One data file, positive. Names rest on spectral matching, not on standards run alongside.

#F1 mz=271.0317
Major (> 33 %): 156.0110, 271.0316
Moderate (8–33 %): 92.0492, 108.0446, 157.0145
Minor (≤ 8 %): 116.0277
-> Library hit: sulfamethizole; C9H10N4O2S2; [M+H]+; Cc1nnc(NS(=O)(=O)c2ccc(N)cc2)s1. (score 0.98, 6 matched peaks). Retention 153 s.
Peaks:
- m/z 92.0492 C6H6N+ (piece *c1ccc(N)cc1)
- m/z 108.0446 C6H6NO+ (loss of C3H5N3OS2)
- m/z 116.0277 C3H6N3S+ (loss of C6H5NO2S)
- m/z 156.0110 C6H6NO2S+ (piece *S(=O)(=O)c1ccc(N)cc1)
- m/z 271.0316 precursor

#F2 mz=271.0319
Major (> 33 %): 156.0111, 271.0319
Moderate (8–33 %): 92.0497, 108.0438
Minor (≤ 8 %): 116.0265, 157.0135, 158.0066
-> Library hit: sulfamethizole; C9H10N4O2S2; [M+H]+; Cc1nnc(NS(=O)(=O)c2ccc(N)cc2)s1. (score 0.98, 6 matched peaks). Retention 154 s.
Peaks:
- m/z 92.0497 C6H6N+ (piece *c1ccc(N)cc1)
- m/z 108.0438 C6H6NO+ (loss of C3H5N3OS2)
- m/z 116.0265 C3H6N3S+ (loss of C6H5NO2S)
- m/z 156.0111 C6H6NO2S+ (piece *S(=O)(=O)c1ccc(N)cc1)
- m/z 271.0319 precursor

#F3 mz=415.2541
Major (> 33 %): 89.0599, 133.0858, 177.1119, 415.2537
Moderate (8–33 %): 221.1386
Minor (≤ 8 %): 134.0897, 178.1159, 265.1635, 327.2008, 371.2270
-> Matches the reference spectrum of Nonaethylene glycol. Formula C18H38O10, ion [M+H]+, structure OCCOCCOCCOCCOCCOCCOCCOCCOCCO. Retention 158 s.
Peaks:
- m/z 89.0599 C4H9O2+ (piece *CCOCCO)
- m/z 133.0858 C6H13O3+ (piece *CCOCCOCCO)
- m/z 177.1119 C8H17O4+ (piece *CCOCCOCCOCCO)
- m/z 221.1386 C10H21O5+ (piece *CCOCCOCCOCCOCCO)
- m/z 265.1635 C12H25O6+ (piece *CCOCCOCCOCCOCCOCCO)
- m/z 327.2008 C14H31O8+ (piece *OCCOCCOCCOCCOCCOCCOCCO)
- m/z 371.2270 C16H35O9+ (loss of C2H4O)
- m/z 415.2537 precursor

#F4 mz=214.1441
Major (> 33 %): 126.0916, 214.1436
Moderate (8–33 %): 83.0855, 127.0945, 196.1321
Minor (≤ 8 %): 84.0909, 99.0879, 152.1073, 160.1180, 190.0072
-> The ion is C11H20NO3+. (p = 1.00). Retention 168 s.
Peaks:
- m/z 83.0855 C6H11+ (loss of C5H9NO3)
- m/z 126.0916 C7H12NO+ (loss of C4H8O2)
- m/z 196.1321 C11H18NO2+ (loss of H2O)
- m/z 214.1436 precursor

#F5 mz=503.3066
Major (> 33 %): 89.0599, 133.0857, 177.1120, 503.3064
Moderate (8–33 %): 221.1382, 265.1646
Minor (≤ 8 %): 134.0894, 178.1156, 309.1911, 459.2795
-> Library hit: undecaethylene glycol; C22H46O12; [M+H]+; OCCOCCOCCOCCOCCOCCOCCOCCOCCOCCOCCO. Retention 170 s.
Peaks:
- m/z 89.0599 C4H9O2+ (piece *CCOCCO)
- m/z 133.0857 C6H13O3+ (piece *CCOCCOCCO)
- m/z 177.1120 C8H17O4+ (piece *CCOCCOCCOCCO)
- m/z 221.1382 C10H21O5+ (piece *CCOCCOCCOCCOCCO)
- m/z 265.1646 C12H25O6+ (piece *CCOCCOCCOCCOCCOCCO)
- m/z 503.3064 precursor

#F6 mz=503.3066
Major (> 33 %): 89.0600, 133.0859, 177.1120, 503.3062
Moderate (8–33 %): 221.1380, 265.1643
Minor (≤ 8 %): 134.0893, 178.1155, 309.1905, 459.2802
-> Level 2: undecaethylene glycol | C22H46O12 | [M+H]+ | OCCOCCOCCOCCOCCOCCOCCOCCOCCOCCOCCO. Retention 171 s.
Peaks:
- m/z 89.0600 C4H9O2+ (piece *CCOCCO)
- m/z 133.0859 C6H13O3+ (piece *CCOCCOCCO)
- m/z 177.1120 C8H17O4+ (piece *CCOCCOCCOCCO)
- m/z 221.1380 C10H21O5+ (piece *CCOCCOCCOCCOCCO)
- m/z 265.1643 C12H25O6+ (piece *CCOCCOCCOCCOCCOCCO)
- m/z 503.3062 precursor

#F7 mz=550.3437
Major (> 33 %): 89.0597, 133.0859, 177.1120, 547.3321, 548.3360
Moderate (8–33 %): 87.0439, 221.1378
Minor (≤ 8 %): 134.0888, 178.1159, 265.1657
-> Likely formula C23H48O13 ([M+NH4]+, ion C23H52NO13+). (p = 0.99). Retention 174 s.
Peaks:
- m/z 87.0439 C4H7O2+
- m/z 89.0597 C4H9O2+
- m/z 133.0859 C6H13O3+
- m/z 177.1120 C8H17O4+
- m/z 221.1378 C10H21O5+
- m/z 265.1657 C12H25O6+
Ranked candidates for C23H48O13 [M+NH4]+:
- 0.06 OCCOCCOCCOCCOCCOCCOCCOCCOCCOCCOCCOCO (in silico)
- 0.05 OCCOCCOCCOCCOCCOCCOCCOCCOCCOCCOCC(O)CO (in silico)
- 0.89 none of these

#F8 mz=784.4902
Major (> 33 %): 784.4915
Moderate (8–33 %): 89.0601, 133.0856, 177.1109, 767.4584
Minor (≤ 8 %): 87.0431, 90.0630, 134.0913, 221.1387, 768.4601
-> The ion is C34H74NO18+. Class: Organooxygen compounds. (p = 0.93). Retention 195 s.
Peaks:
- m/z 87.0431 C4H7O2+
- m/z 89.0601 C4H9O2+
- m/z 133.0856 C6H13O3+
- m/z 177.1109 C8H17O4+
- m/z 221.1387 C10H21O5+
- m/z 767.4584 C34H71O18+ (loss of NH3)
- m/z 784.4915 precursor

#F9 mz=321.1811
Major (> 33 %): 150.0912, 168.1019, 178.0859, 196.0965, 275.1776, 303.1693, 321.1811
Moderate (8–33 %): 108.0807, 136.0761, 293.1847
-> Likely formula C17H24N2O4 ([M+H]+, ion C17H25N2O4+). (p = 0.90). Retention 210 s.
Peaks:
- m/z 108.0807 C7H10N+
- m/z 136.0761 C8H10NO+ (loss of C9H15NO3)
- m/z 150.0912 C9H12NO+ (loss of C8H13NO3)
- m/z 168.1019 C9H14NO2+ (loss of C8H11NO2)
- m/z 178.0859 C10H12NO2+ (loss of C7H13NO2)
- m/z 196.0965 C10H14NO3+ (loss of C7H11NO)
- m/z 293.1847 C16H25N2O3+ (loss of CO)
- m/z 303.1693 C17H23N2O3+ (loss of H2O)
- m/z 321.1811 precursor

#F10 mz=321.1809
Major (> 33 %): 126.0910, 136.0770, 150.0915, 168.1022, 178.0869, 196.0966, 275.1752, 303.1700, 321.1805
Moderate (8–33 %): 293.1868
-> Likely formula C17H24N2O4 ([M+H]+, ion C17H25N2O4+). (p = 0.89). Retention 213 s.
Peaks:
- m/z 126.0910 C7H12NO+ (loss of C10H13NO3)
- m/z 150.0915 C9H12NO+ (loss of C8H13NO3)
- m/z 168.1022 C9H14NO2+ (loss of C8H11NO2)
- m/z 178.0869 C10H12NO2+ (loss of C7H13NO2)
- m/z 196.0966 C10H14NO3+ (loss of C7H11NO)
- m/z 275.1752 C16H23N2O2+ (loss of CH2O2)
- m/z 293.1868 C16H25N2O3+ (loss of CO)
- m/z 303.1700 C17H23N2O3+ (loss of H2O)
- m/z 321.1805 precursor

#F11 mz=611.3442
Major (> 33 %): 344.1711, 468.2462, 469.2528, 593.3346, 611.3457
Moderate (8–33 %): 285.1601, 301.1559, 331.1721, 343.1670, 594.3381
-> Likely formula C33H46N4O7 ([M+H]+, ion C33H47N4O7+). (p = 0.94). Retention 214 s.
Peaks:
- m/z 285.1601 C17H21N2O2+
- m/z 301.1559 C17H21N2O3+
- m/z 331.1721 C14H25N3O6+•
- m/z 344.1711 C16H26NO7+
- m/z 468.2462 C26H34N3O5+ (loss of C7H13NO2)
- m/z 593.3346 C33H45N4O6+ (loss of H2O)
- m/z 611.3457 precursor
Ranked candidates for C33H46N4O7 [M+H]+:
- 0.06 CCC1C(C=C2NC(Cc3[nH]c(CC4NC(=O)C(C(C)O)=C4C)c(C)c3CCC(=O)O)=C(CCC(=O)O)C2C)NC(=O)C1C
- 0.06 CC=C1C(O)NC(Cc2[nH]c(C=c3[nH]c(=C(O)C4NC(=O)C(C)C4CC)c(C)c3CCC(=O)O)c(CCC(=O)O)c2C)C1C
- 0.88 none of these

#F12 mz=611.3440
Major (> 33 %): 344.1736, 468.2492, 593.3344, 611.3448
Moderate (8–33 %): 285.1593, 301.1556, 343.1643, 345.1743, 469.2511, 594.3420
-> Likely formula C33H46N4O7 ([M+H]+, ion C33H47N4O7+). (p = 0.95). Retention 214 s.
Peaks:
- m/z 285.1593 C17H21N2O2+
- m/z 301.1556 C17H21N2O3+
- m/z 343.1643 C19H23N2O4+
- m/z 344.1736 C22H22N3O+
- m/z 468.2492 C26H34N3O5+ (loss of C7H13NO2)
- m/z 593.3344 C33H45N4O6+ (loss of H2O)
- m/z 594.3420 C33H46N4O6+•
- m/z 611.3448 precursor
Ranked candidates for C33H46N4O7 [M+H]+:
- 0.06 CCC1C(C=C2NC(Cc3[nH]c(CC4NC(=O)C(C(C)O)=C4C)c(C)c3CCC(=O)O)=C(CCC(=O)O)C2C)NC(=O)C1C
- 0.06 CC=C1C(O)NC(Cc2[nH]c(C=c3[nH]c(=C(O)C4NC(=O)C(C)C4CC)c(C)c3CCC(=O)O)c(CCC(=O)O)c2C)C1C
- 0.88 none of these

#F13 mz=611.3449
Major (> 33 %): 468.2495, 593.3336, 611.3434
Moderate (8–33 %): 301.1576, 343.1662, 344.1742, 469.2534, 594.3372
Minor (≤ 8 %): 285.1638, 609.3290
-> Likely formula C33H46N4O7 ([M+H]+, ion C33H47N4O7+). Class: Tetrapyrroles and derivatives. (p = 0.95). Retention 216 s.
Peaks:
- m/z 301.1576 C22H21O+
- m/z 343.1662 C19H23N2O4+
- m/z 344.1742 C22H22N3O+
- m/z 593.3336 C33H45N4O6+ (loss of H2O)
- m/z 594.3372 C33H46N4O6+•
- m/z 611.3434 precursor
Ranked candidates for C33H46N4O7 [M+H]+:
- 0.06 CCC1C(C=C2NC(Cc3[nH]c(CC4NC(=O)C(C(C)O)=C4C)c(C)c3CCC(=O)O)=C(CCC(=O)O)C2C)NC(=O)C1C
- 0.06 CC=C1C(O)NC(Cc2[nH]c(C=c3[nH]c(=C(O)C4NC(=O)C(C)C4CC)c(C)c3CCC(=O)O)c(CCC(=O)O)c2C)C1C
- 0.88 none of these

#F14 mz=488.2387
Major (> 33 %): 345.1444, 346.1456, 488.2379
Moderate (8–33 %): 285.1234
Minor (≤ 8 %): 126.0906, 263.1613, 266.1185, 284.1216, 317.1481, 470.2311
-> The ion is C25H34N3O7+. (p = 0.96). Retention 218 s.
Peaks:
- m/z 126.0906 C7H12NO+
- m/z 266.1185 C17H16NO2+
- m/z 285.1234 C16H17N2O3+
- m/z 317.1481 C17H21N2O4+ (loss of C8H13NO3)
- m/z 345.1444 C18H21N2O5+ (loss of C7H13NO2)
- m/z 488.2379 precursor

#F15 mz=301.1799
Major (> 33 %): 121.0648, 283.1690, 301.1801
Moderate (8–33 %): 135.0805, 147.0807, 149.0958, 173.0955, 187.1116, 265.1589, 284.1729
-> The ion is C19H25O3+. (p = 1.00). Retention 220 s.
Peaks:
- m/z 121.0648 C8H9O+ (loss of C11H16O2)
- m/z 135.0805 C9H11O+ (loss of C10H14O2)
- m/z 147.0807 C10H11O+ (loss of C9H14O2)
- m/z 149.0958 C10H13O+ (loss of C9H12O2)
- m/z 173.0955 C12H13O+ (loss of C7H12O2)
- m/z 187.1116 C13H15O+ (loss of C6H10O2)
- m/z 265.1589 C19H21O+ (loss of 2 H2O)
- m/z 283.1690 C19H23O2+ (loss of H2O)
- m/z 301.1801 precursor

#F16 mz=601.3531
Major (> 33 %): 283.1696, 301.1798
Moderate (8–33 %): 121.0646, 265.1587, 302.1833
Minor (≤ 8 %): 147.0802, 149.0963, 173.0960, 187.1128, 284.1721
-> The ion is C38H49O6+. (p = 0.94). Retention 221 s.
Peaks:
- m/z 121.0646 C8H9O+
- m/z 147.0802 C10H11O+
- m/z 149.0963 C10H13O+
- m/z 173.0960 C12H13O+
- m/z 265.1587 C19H21O+
- m/z 283.1696 C19H23O2+
- m/z 301.1798 C19H25O3+

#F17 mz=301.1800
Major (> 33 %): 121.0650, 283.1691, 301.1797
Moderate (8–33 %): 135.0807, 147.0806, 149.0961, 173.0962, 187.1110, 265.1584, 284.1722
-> The ion is C19H25O3+. (p = 1.00). Retention 221 s.
Peaks:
- m/z 121.0650 C8H9O+ (loss of C11H16O2)
- m/z 135.0807 C9H11O+ (loss of C10H14O2)
- m/z 147.0806 C10H11O+ (loss of C9H14O2)
- m/z 149.0961 C10H13O+ (loss of C9H12O2)
- m/z 173.0962 C12H13O+ (loss of C7H12O2)
- m/z 187.1110 C13H15O+ (loss of C6H10O2)
- m/z 265.1584 C19H21O+ (loss of 2 H2O)
- m/z 283.1691 C19H23O2+ (loss of H2O)
- m/z 301.1797 precursor

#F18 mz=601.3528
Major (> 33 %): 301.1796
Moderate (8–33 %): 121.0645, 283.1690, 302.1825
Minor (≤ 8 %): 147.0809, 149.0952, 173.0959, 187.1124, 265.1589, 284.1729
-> The ion is C38H49O6+. Class: Steroids and steroid derivatives. (p = 0.94). Retention 221 s.
Peaks:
- m/z 121.0645 C8H9O+
- m/z 147.0809 C10H11O+
- m/z 149.0952 C10H13O+
- m/z 173.0959 C12H13O+
- m/z 265.1589 C19H21O+
- m/z 283.1690 C19H23O2+
- m/z 301.1796 C19H25O3+

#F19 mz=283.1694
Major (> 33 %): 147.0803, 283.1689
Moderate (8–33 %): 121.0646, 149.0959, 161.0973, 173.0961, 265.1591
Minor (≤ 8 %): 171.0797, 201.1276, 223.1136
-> The ion is C19H23O2+. Class: Steroids and steroid derivatives. (p = 1.00) Co-elutes with F15, which gives this ion as a fragment: possibly formed in the source. Retention 222 s.
Peaks:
- m/z 121.0646 C8H9O+ (loss of C11H14O)
- m/z 147.0803 C10H11O+ (loss of C9H12O)
- m/z 149.0959 C10H13O+ (loss of C9H10O)
- m/z 171.0797 C12H11O+ (loss of C7H12O)
- m/z 173.0961 C12H13O+ (loss of C7H10O)
- m/z 201.1276 C14H17O+ (loss of C5H6O)
- m/z 265.1591 C19H21O+ (loss of H2O)
- m/z 283.1689 precursor

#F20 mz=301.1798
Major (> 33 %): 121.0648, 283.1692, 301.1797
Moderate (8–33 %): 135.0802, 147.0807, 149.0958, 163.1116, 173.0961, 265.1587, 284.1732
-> The ion is C19H25O3+. (p = 1.00). Retention 222 s.
Peaks:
- m/z 121.0648 C8H9O+ (loss of C11H16O2)
- m/z 135.0802 C9H11O+ (loss of C10H14O2)
- m/z 147.0807 C10H11O+ (loss of C9H14O2)
- m/z 149.0958 C10H13O+ (loss of C9H12O2)
- m/z 163.1116 C11H15O+ (loss of C8H10O2)
- m/z 173.0961 C12H13O+ (loss of C7H12O2)
- m/z 265.1587 C19H21O+ (loss of 2 H2O)
- m/z 283.1692 C19H23O2+ (loss of H2O)
- m/z 301.1797 precursor

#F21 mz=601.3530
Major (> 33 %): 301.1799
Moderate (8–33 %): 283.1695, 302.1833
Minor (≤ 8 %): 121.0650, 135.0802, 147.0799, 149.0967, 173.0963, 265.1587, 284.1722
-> The ion is C38H49O6+. (p = 0.94). Retention 222 s.
Peaks:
- m/z 121.0650 C8H9O+
- m/z 147.0799 C10H11O+
- m/z 149.0967 C10H13O+
- m/z 173.0963 C12H13O+
- m/z 265.1587 C19H21O+
- m/z 283.1695 C19H23O2+
- m/z 301.1799 C19H25O3+

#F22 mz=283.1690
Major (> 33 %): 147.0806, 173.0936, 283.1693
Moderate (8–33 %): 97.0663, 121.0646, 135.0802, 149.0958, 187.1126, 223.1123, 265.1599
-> The ion is C19H23O2+. Class: Steroids and steroid derivatives. (p = 1.00). Retention 223 s.
Peaks:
- m/z 121.0646 C8H9O+ (loss of C11H14O)
- m/z 135.0802 C9H11O+ (loss of C10H12O)
- m/z 147.0806 C10H11O+ (loss of C9H12O)
- m/z 149.0958 C10H13O+ (loss of C9H10O)
- m/z 223.1123 C16H15O+ (loss of C3H8O)
- m/z 283.1693 precursor
Ranked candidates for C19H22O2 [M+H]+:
- 0.30 CC12C=CC(=O)C=C1CCC1=C2CCC2(C)C(=O)CCC12
- 0.70 none of these

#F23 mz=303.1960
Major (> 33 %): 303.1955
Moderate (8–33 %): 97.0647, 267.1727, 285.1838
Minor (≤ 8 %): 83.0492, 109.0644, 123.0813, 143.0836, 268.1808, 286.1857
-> Likely formula C19H26O3 ([M+H]+, ion C19H27O3+). (p = 0.97). Retention 231 s.
Peaks:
- m/z 83.0492 C5H7O+
- m/z 97.0647 C6H9O+
- m/z 109.0644 C7H9O+ (loss of C12H18O2)
- m/z 267.1727 C19H23O+ (loss of 2 H2O)
- m/z 268.1808 C19H24O+•
- m/z 285.1838 C19H25O2+ (loss of H2O)
- m/z 303.1955 precursor
Ranked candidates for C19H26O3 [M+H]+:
- 0.31 4-Androsten-11beta-ol-3,17-dione, CC12CC(O)C3C(CCC4=CC(=O)CCC43C)C1CCC2=O
- 0.15 9alpha-hydroxy-androst-4-ene-3,17-dione, CC12CCC3(O)C(CCC4=CC(=O)CCC43C)C1CCC2=O
- 0.13 12beta-hydroxyandrost-4-ene-3,17-dione, CC12CCC(=O)C=C1CCC1C2CC(O)C2(C)C(=O)CCC12
- 0.10 CC12CCC3C4(C)CCC(=O)C=C4CCC3(O)C1CCC2=O
- 0.31 none of these

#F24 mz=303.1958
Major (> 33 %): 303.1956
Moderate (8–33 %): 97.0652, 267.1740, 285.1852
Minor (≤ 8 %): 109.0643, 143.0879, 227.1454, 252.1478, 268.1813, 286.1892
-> Likely formula C19H26O3 ([M+H]+, ion C19H27O3+). (p = 0.97). Retention 233 s.
Peaks:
- m/z 97.0652 C6H9O+
- m/z 109.0643 C7H9O+ (loss of C12H18O2)
- m/z 267.1740 C19H23O+ (loss of 2 H2O)
- m/z 268.1813 C19H24O+•
- m/z 285.1852 C19H25O2+ (loss of H2O)
- m/z 303.1956 precursor
Ranked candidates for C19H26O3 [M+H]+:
- 0.31 4-Androsten-11beta-ol-3,17-dione, CC12CC(O)C3C(CCC4=CC(=O)CCC43C)C1CCC2=O
- 0.15 9alpha-hydroxy-androst-4-ene-3,17-dione, CC12CCC3(O)C(CCC4=CC(=O)CCC43C)C1CCC2=O
- 0.13 12beta-hydroxyandrost-4-ene-3,17-dione, CC12CCC(=O)C=C1CCC1C2CC(O)C2(C)C(=O)CCC12
- 0.10 CC12CCC3C4(C)CCC(=O)C=C4CCC3(O)C1CCC2=O
- 0.31 none of these

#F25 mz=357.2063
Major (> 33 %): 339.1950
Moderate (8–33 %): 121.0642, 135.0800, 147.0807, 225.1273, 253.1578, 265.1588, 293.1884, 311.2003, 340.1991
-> The ion is C22H29O4+. Class: Steroids and steroid derivatives. (p = 1.00). Retention 248 s.
Peaks:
- m/z 121.0642 C8H9O+
- m/z 135.0800 C9H11O+
- m/z 147.0807 C10H11O+
- m/z 225.1273 C16H17O+ (loss of C6H12O3)
- m/z 253.1578 C18H21O+ (loss of C4H8O3)
- m/z 265.1588 C19H21O+ (loss of C3H8O3)
- m/z 293.1884 C21H25O+ (loss of CH2O2 + H2O)
- m/z 311.2003 C21H27O2+ (loss of CH2O2)
- m/z 339.1950 C22H27O3+ (loss of H2O)

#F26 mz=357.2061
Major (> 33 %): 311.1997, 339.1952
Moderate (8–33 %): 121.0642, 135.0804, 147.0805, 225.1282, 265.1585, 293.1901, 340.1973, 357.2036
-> The ion is C22H29O4+. Class: Steroids and steroid derivatives. (p = 1.00). Retention 248 s.
Peaks:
- m/z 121.0642 C8H9O+
- m/z 135.0804 C9H11O+
- m/z 147.0805 C10H11O+
- m/z 225.1282 C16H17O+ (loss of C6H12O3)
- m/z 265.1585 C19H21O+ (loss of C3H8O3)
- m/z 293.1901 C21H25O+ (loss of CH2O2 + H2O)
- m/z 311.1997 C21H27O2+ (loss of CH2O2)
- m/z 339.1952 C22H27O3+ (loss of H2O)
- m/z 357.2036 precursor

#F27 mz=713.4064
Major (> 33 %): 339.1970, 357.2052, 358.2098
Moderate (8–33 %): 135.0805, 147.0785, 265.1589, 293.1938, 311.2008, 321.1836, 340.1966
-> The ion is C44H57O8+. (p = 0.94). Retention 249 s.
Peaks:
- m/z 135.0805 C9H11O+
- m/z 265.1589 C19H21O+
- m/z 293.1938 C14H29O6+
- m/z 311.2008 C21H27O2+
- m/z 321.1836 C22H25O2+
- m/z 357.2052 C22H29O4+

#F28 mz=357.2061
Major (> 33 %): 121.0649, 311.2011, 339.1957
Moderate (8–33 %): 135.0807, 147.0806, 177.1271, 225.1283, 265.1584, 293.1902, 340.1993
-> The ion is C22H29O4+. Class: Steroids and steroid derivatives. (p = 1.00). Retention 249 s.
Peaks:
- m/z 121.0649 C8H9O+
- m/z 135.0807 C9H11O+
- m/z 147.0806 C10H11O+
- m/z 177.1271 C12H17O+ (loss of C10H12O3)
- m/z 225.1283 C16H17O+ (loss of C6H12O3)
- m/z 265.1584 C19H21O+ (loss of C3H8O3)
- m/z 293.1902 C21H25O+ (loss of CH2O2 + H2O)
- m/z 311.2011 C21H27O2+ (loss of CH2O2)
- m/z 339.1957 C22H27O3+ (loss of H2O)

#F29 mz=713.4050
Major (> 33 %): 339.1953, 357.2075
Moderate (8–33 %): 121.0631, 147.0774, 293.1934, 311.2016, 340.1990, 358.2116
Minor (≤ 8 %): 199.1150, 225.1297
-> The ion is C44H57O8+. This ion alone may not settle the call. (p = 0.91). Retention 250 s.
Peaks:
- m/z 311.2016 C21H27O2+
- m/z 339.1953 C22H27O3+
- m/z 357.2075 C22H29O4+

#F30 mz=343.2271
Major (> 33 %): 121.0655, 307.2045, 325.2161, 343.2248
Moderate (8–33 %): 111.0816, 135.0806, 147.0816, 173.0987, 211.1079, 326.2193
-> The ion is C22H31O3+. (p = 1.00). Retention 255 s.
Peaks:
- m/z 121.0655 C8H9O+
- m/z 135.0806 C9H11O+
- m/z 307.2045 C22H27O+ (loss of 2 H2O)
- m/z 325.2161 C22H29O2+ (loss of H2O)
- m/z 343.2248 precursor
Ranked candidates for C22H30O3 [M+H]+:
- 0.07 megestrol, CC(=O)C1(O)CCC2C3C=C(C)C4=CC(=O)CCC4(C)C3CCC21C
- 0.05 CC12C=CC(=O)CC1CCC1C2CCC2(C)C1CCC21CCC(=O)O1
- 0.05 COc1ccc2c(c1)CCC1C2CCC2(C)C3(O)CCC12CC(O)C3
- 0.03 COc1ccc2c(c1)CCC1C2CCC2(C)C1C(C)CC2(O)C(C)=O
- 0.80 none of these

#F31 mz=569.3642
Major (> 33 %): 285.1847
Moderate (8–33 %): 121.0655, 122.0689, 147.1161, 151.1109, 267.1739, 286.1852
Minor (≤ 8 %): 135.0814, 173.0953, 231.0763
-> The ion is C38H49O4+. (p = 0.97). Retention 267 s.
Peaks:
- m/z 121.0655 C8H9O+
- m/z 147.1161 C11H15+
- m/z 151.1109 C10H15O+
- m/z 173.0953 C12H13O+
- m/z 267.1739 C19H23O+
- m/z 285.1847 C19H25O2+

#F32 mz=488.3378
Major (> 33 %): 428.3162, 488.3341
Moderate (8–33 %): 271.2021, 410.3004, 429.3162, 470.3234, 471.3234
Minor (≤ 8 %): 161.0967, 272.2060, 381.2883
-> The ion is C29H46NO5+. (p = 0.95). Retention 269 s.
Peaks:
- m/z 161.0967 C11H13O+
- m/z 381.2883 C22H39NO4+•
- m/z 410.3004 C24H42O5+•
- m/z 428.3162 C27H42NO3+ (loss of C2H4O2)
- m/z 470.3234 C29H44NO4+ (loss of H2O)
- m/z 488.3341 precursor

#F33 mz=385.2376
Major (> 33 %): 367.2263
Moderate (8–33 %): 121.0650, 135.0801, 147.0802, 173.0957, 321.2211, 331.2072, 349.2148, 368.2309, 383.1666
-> The ion is C24H33O4+. (p = 1.00). Retention 276 s.
Peaks:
- m/z 121.0650 C8H9O+
- m/z 135.0801 C9H11O+
- m/z 147.0802 C10H11O+
- m/z 173.0957 C12H13O+
- m/z 321.2211 C23H29O+ (loss of CH2O2 + H2O)
- m/z 349.2148 C24H29O2+ (loss of 2 H2O)
- m/z 367.2263 C24H31O3+ (loss of H2O)

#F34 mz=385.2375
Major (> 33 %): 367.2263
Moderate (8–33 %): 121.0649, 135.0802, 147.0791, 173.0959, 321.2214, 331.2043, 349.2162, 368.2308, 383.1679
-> The ion is C24H33O4+. (p = 1.00). Retention 277 s.
Peaks:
- m/z 121.0649 C8H9O+
- m/z 135.0802 C9H11O+
- m/z 173.0959 C12H13O+
- m/z 321.2214 C23H29O+ (loss of CH2O2 + H2O)
- m/z 331.2043 C24H27O+ (loss of 3 H2O)
- m/z 349.2162 C24H29O2+ (loss of 2 H2O)
- m/z 367.2263 C24H31O3+ (loss of H2O)

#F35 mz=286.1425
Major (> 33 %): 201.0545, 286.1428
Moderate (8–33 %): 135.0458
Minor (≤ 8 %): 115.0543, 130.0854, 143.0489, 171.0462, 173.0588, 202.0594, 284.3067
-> The ion is C17H20NO3+. Class: Benzodioxoles. (p = 1.00). Retention 300 s.
Peaks:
- m/z 115.0543 C9H7+ (loss of C8H13NO3)
- m/z 130.0854 C6H12NO2+ (loss of C11H8O)
- m/z 143.0489 C10H7O+ (loss of C7H13NO2)
- m/z 173.0588 C11H9O2+ (loss of C6H11NO)
- m/z 201.0545 C12H9O3+ (loss of C5H11N)
- m/z 286.1428 precursor

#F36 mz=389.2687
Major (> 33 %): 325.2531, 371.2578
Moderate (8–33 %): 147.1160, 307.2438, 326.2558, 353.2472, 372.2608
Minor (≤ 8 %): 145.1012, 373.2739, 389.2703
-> The ion is C24H37O4+. (p = 1.00). Retention 308 s.
Peaks:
- m/z 145.1012 C11H13+
- m/z 147.1160 C11H15+
- m/z 325.2531 C23H33O+ (loss of CH2O2 + H2O)
- m/z 353.2472 C24H33O2+ (loss of 2 H2O)
- m/z 371.2578 C24H35O3+ (loss of H2O)
- m/z 389.2703 precursor

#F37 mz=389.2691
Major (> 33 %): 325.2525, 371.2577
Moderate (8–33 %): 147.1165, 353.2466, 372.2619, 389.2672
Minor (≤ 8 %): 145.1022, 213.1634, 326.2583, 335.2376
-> The ion is C24H37O4+. (p = 1.00). Retention 309 s.
Peaks:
- m/z 147.1165 C11H15+
- m/z 213.1634 C16H21+ (loss of C8H16O4)
- m/z 325.2525 C23H33O+ (loss of CH2O2 + H2O)
- m/z 335.2376 C24H31O+ (loss of 3 H2O)
- m/z 353.2466 C24H33O2+ (loss of 2 H2O)
- m/z 371.2577 C24H35O3+ (loss of H2O)
- m/z 389.2672 precursor

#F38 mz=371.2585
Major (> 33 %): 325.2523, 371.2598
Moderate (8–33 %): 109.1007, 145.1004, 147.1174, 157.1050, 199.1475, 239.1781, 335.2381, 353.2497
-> The ion is C24H35O3+. May be an in-source fragment. (p = 0.99). Retention 309 s.
Peaks:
- m/z 109.1007 C8H13+
- m/z 145.1004 C11H13+
- m/z 147.1174 C11H15+
- m/z 199.1475 C15H19+ (loss of C9H16O3)
- m/z 239.1781 C18H23+ (loss of C6H12O3)
- m/z 325.2523 C23H33O+ (loss of CH2O2)
- m/z 335.2381 C24H31O+ (loss of 2 H2O)
- m/z 371.2598 precursor

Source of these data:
Sample origin: Homo sapiens
Acquired on: maXis impact HD
Study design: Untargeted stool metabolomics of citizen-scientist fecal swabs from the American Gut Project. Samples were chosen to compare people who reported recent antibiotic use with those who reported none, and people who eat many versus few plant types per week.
Extract: 90% ethanol-water
Method: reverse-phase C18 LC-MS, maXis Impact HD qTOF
Material: stool (fecal swab)
Data set: American Gut Phase 1 - Metabolomics
Accession: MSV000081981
